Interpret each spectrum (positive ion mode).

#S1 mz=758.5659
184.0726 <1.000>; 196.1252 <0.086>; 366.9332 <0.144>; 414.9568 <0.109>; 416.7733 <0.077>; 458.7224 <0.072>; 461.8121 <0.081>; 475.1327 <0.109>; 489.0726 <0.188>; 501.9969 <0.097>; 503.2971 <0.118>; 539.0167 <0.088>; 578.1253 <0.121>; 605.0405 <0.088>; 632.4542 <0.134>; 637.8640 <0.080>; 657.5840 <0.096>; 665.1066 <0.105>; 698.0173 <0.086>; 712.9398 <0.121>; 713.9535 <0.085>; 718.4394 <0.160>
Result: [M+H]+ of PC 34:2, C42H80NO8P (rule-based lipid annotation). Retention 6.6 min.
Fragment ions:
m/z 184.0726 C5H15NO4P+

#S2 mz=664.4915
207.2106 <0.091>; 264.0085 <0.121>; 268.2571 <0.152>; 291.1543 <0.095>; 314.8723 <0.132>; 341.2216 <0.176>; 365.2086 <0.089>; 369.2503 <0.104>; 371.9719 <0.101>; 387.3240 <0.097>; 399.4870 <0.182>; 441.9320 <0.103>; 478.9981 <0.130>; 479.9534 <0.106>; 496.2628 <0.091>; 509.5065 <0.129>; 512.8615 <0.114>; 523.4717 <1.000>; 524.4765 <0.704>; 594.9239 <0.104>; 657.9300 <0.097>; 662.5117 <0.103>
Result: PE 30:0, C35H70NO8P, [M+H]+; phosphatidylethanolamine by its class-specific fragments. Retention 6.7 min.
Fragment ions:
m/z 207.2106 C15H27+
m/z 365.2086 C17H34O6P+
m/z 369.2503 C20H35NO5+•
m/z 523.4717 C33H63O4+

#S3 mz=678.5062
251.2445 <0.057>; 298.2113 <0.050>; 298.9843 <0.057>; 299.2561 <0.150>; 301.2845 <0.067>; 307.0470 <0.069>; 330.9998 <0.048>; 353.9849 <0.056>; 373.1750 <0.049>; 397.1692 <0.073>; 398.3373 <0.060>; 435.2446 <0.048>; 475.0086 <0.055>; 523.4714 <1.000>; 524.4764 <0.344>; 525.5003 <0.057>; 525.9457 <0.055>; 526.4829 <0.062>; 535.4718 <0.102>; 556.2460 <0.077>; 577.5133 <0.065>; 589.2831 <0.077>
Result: The ion is C36H73NO8P+. Class: Glycerophospholipids. Confidence 0.97. Retention 6.7 min.
Fragment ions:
m/z 523.4714 C33H63O4+
m/z 526.4829 C32H64NO4+
m/z 535.4718 C34H63O4+

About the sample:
Acquired on: maXis
Study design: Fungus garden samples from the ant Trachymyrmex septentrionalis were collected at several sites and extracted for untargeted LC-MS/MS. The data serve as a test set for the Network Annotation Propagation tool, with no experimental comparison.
Method: C18 reversed phase, ESI, maXis Q-TOF
Run type: blank
Study: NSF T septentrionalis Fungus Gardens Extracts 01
